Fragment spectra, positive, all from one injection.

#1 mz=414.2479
58.065;52, 69.070;27 C5H9+, 95.049;37 C6H7O+, 95.085;43 C7H11+, 107.085;44 C8H11+, 109.101;32 C8H13+, 121.101;29, 145.101;30 C11H13+, 149.132;28 C11H17+, 161.059;27 C10H9O2+, 179.070;31 C10H11O3+, 215.090;33 C10H15O5+ (loss of C11H21NO2), 223.095;28 C12H15O4+ (loss of C9H21NO3), 312.170;29, 325.179;36 C21H25O3+ (loss of H11NO4), 343.189;78 C21H27O4+ (loss of H9NO3), 361.200;100 C21H29O5+ (loss of 2 H2O + NH3), 379.210;58 C21H31O6+ (loss of H2O + NH3)
-> Ion formula C21H36NO7+; adduct and structure open. Elutes at 252 s.

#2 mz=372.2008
87.044;24 C4H7O2+, 119.085;24 C9H11+, 129.054;26 C6H9O3+, 133.101;20, 145.101;23 C11H13+, 147.065;33 C6H11O4+, 159.116;20 C12H15+, 161.096;40 C11H13O+, 177.127;46 C12H17O+ (loss of C6H13NO6), 179.106;53 C11H15O2+ (loss of C7H15NO5), 205.122;25 C13H17O2+ (loss of C5H13NO5), 231.136;21, 241.121;29 C16H17O2+ (loss of C2H13NO5), 255.137;29 C17H19O2+ (loss of CH11NO5), 283.132;59 C18H19O3+ (loss of H11NO4), 301.143;70 C18H21O4+ (loss of H9NO3), 319.153;100 C18H23O5+ (loss of 2 H2O + NH3), 337.164;72 C18H25O6+ (loss of H2O + NH3)
-> Ion C18H30NO7+, likely [M+NH4]+ of C18H26O7; structure open. Elutes at 250 s.

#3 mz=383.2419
69.033;21 C4H5O+, 69.070;42 C5H9+, 81.070;17 C6H9+, 93.070;18 C7H9+, 95.049;32 C6H7O+, 95.085;23 C7H11+, 107.085;25 C8H11+, 109.101;25 C8H13+, 121.101;26, 123.044;44 C7H7O2+, 141.054;100 C7H9O3+, 149.132;55 C11H17+, 169.049;72 C8H9O4+, 175.075;55 C11H11O2+, 193.086;22 C11H13O3+ (loss of C10H22O3), 211.096;33 C11H15O4+ (loss of C10H20O2), 329.210;33 C21H29O3+ (loss of 3 H2O), 347.221;25 C21H31O4+ (loss of 2 H2O)
-> Ion C21H35O6+, likely [M+H]+ of C21H34O6; structure open. Elutes at 249 s.

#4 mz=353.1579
85.028;43 C4H5O2+, 99.044;31 C5H7O2+, 119.085;48 C9H11+, 133.101;48, 150.055;45, 161.096;97 C11H13O+ (loss of C7H12O6), 175.111;55 C12H15O+ (loss of C6H10O6), 177.127;80 C12H17O+ (loss of C6H8O6), 179.106;68 C11H15O2+ (loss of C7H10O5), 203.106;35 C13H15O2+ (loss of C5H10O5), 221.116;35 C13H17O3+ (loss of C5H8O4), 253.122;33 C17H17O2+ (loss of CH8O5), 257.116;33 C16H17O3+ (loss of C2H8O4), 271.132;47 C17H19O3+ (loss of CH6O4), 289.143;39 C17H21O4+ (loss of CH2O2 + H2O), 299.127;46 C18H19O4+ (loss of 3 H2O), 317.138;100 C18H21O5+ (loss of 2 H2O), 335.147;40 C18H23O6+ (loss of H2O)
-> Ion C18H25O7+, likely [M+H]+ of C18H24O7; structure open. Elutes at 249 s.

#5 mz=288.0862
95.049;3, 113.059;7 C6H9O2+ (loss of C9H5NO3), 120.044;100 C7H6NO+ (loss of C8H8O4), 121.048;3, 123.044;13 C7H7O2+ (loss of C8H7NO3), 138.055;76 C7H8NO2+ (loss of C8H6O3), 139.058;2, 145.101;3, 147.117;4, 151.039;44 C8H7O3+ (loss of C7H7NO2), 152.042;2, 159.116;4, 165.054;1, 242.081;1, 243.064;2, 245.081;1, 270.076;5 C15H12NO4+ (loss of H2O), 271.059;12 C15H11O5+ (loss of NH3)
-> Ion C15H14NO5+, likely [M+H]+ of C15H13NO5; structure open. Elutes at 249 s.
Chance of each structure for C15H13NO5 [M+H]+: 2-[(2-hydroxy-5-methoxybenzoyl)amino]benzoic acid, COc1ccc(O)c(C(=O)Nc2ccccc2C(=O)O)c1 (10%); other (90%)

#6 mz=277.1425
93.070;15 C7H9+ (loss of C9H12O4), 95.085;76 C7H11+ (loss of C9H10O4), 107.085;16 C8H11+ (loss of C8H10O4), 119.085;15 C9H11+ (loss of C7H10O4), 123.080;15 C8H11O+ (loss of C8H10O3), 133.101;14, 147.116;21, 153.054;100 C8H9O3+ (loss of C8H12O), 171.116;14 C13H15+ (loss of C3H6O4), 185.132;12 C14H17+ (loss of C2H4O4), 213.127;25 C15H17O+ (loss of CH2O2 + H2O), 231.065;19, 231.137;12 C15H19O2+ (loss of CH2O2), 241.122;15 C16H17O2+ (loss of 2 H2O), 259.060;22, 259.133;13 C16H19O3+ (loss of H2O), 259.169;28, 277.143;26 precursor
-> Ion formula C16H21O4+; adduct and structure open. Elutes at 252 s.

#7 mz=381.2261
71.049;27 C4H7O+, 107.085;45 C8H11+, 125.096;73 C8H13O+, 127.111;51 C8H15O+, 145.101;54 C11H13+, 155.106;33 C9H15O2+, 173.096;43 C12H13O+, 175.075;28 C11H11O2+, 187.148;24 C14H19+ (loss of C7H14O6), 191.106;82 C12H15O2+ (loss of C9H18O4), 193.158;43 C13H21O+ (loss of C8H12O5), 211.169;51 C13H23O2+ (loss of C8H10O4), 259.133;24, 277.143;33 C16H21O4+ (loss of C5H12O2), 327.195;28 C21H27O3+ (loss of 3 H2O), 345.205;39 C21H29O4+ (loss of 2 H2O), 363.216;100 C21H31O5+ (loss of H2O), 381.225;40 precursor
-> Ion formula C21H33O6+; adduct and structure open. Elutes at 251 s.

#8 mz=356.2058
143.085;13 C11H11+, 145.101;35 C11H13+, 157.101;10 C12H13+ (loss of C6H17NO6), 159.116;23 C12H15+ (loss of C6H15NO6), 161.096;29 C11H13O+ (loss of C7H17NO5), 163.111;21 C11H15O+ (loss of C7H15NO5), 175.111;15 C12H15O+ (loss of C6H15NO5), 177.127;27 C12H17O+ (loss of C6H13NO5), 179.106;23 C11H15O2+ (loss of C7H15NO4), 187.111;25 C13H15O+ (loss of C5H15NO5), 201.127;13, 205.122;22 C13H17O2+ (loss of C5H13NO4), 267.137;17 C18H19O2+ (loss of H11NO4), 285.148;22 C18H21O3+ (loss of H9NO3), 303.158;49 C18H23O4+ (loss of 2 H2O + NH3), 321.169;100 C18H25O5+ (loss of H2O + NH3), 322.172;11, 339.181;18
-> Ion formula C18H30NO6+; adduct and structure open. Elutes at 253 s.

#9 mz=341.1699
84.081;14 C5H10N+, 156.101;2 C8H14NO2+ (loss of C8H11NO4), 168.101;40 C9H14NO2+ (loss of C7H11NO4), 169.105;2, 170.117;2, 184.133;8 C10H18NO2+ (loss of C6H7NO4), 196.096;3 C10H14NO3+ (loss of C6H11NO3), 221.164;4 C13H21N2O+ (loss of C3H4O5), 249.159;6 C14H21N2O2+ (loss of C2H4O4), 267.169;58 C14H23N2O3+ (loss of C2H2O3), 268.173;6, 295.164;45 C15H23N2O4+ (loss of CH2O2), 296.167;5, 313.175;48 C15H25N2O5+ (loss of CO), 314.178;5, 323.159;17 C16H23N2O5+ (loss of H2O), 324.162;2, 341.169;100 precursor
-> Ion formula C16H25N2O6+; adduct and structure open. Elutes at 249 s.

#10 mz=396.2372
81.070;14 C6H9+, 95.085;18 C7H11+, 107.085;18 C8H11+, 109.101;15 C8H13+, 119.085;19 C9H11+, 132.065;25 C5H10NO3+, 133.101;16, 145.101;23 C11H13+, 159.116;53 C12H15+, 173.132;17 C13H17+, 201.163;18 C15H21+ (loss of C6H13NO6), 211.147;15 C16H19+ (loss of C5H15NO6), 219.174;14 C15H23O+ (loss of C6H11NO5), 221.153;37 C14H21O2+ (loss of C7H13NO4), 229.158;82 C16H21O+ (loss of C5H13NO5), 247.169;100 C16H23O2+ (loss of C5H11NO4), 265.179;44 C16H25O3+ (loss of C5H9NO3), 396.236;76 precursor
-> Ion formula C21H34NO6+; adduct and structure open. Elutes at 250 s.

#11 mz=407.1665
86.060;2, 145.101;1, 185.042;4, 187.147;1, 245.115;1, 275.125;6 C14H20NaO4+ (loss of C5H8O4), 305.135;2, 347.146;1, 347.182;2, 357.130;5, 371.182;1, 375.140;100 C18H24NaO7+ (loss of CH4O), 376.144;13, 388.218;2, 389.154;5, 389.194;4, 389.232;2, 407.161;31
-> Ion C19H28NaO8+, likely [M+Na]+ of C19H28O8; structure open. Elutes at 250 s.

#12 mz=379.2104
81.070;43 C6H9+, 107.085;55 C8H11+, 109.101;33 C8H13+, 119.085;64 C9H11+, 133.101;41, 145.101;55 C11H13+, 147.116;36, 157.101;48 C12H13+, 159.116;49 C12H15+, 177.090;32 C11H13O2+, 187.148;42 C14H19+ (loss of C7H12O6), 221.153;34 C14H21O2+ (loss of C7H10O4), 233.153;35 C15H21O2+ (loss of C6H10O4), 297.184;37 C20H25O2+ (loss of CH6O4), 325.179;68 C21H25O3+ (loss of 3 H2O), 343.189;100 C21H27O4+ (loss of 2 H2O), 361.200;78 C21H29O5+ (loss of H2O), 379.209;94 precursor
-> Ion formula C21H31O6+; adduct and structure open. Elutes at 252 s.

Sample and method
Sample origin: Alternaria
Acquired on: Q Exactive
Method: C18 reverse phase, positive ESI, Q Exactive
Time: 3 weeks
Extract: ethyl acetate
Material: fungal culture extract
Study: Chemical and Genetic Fungal Diversity
MassIVE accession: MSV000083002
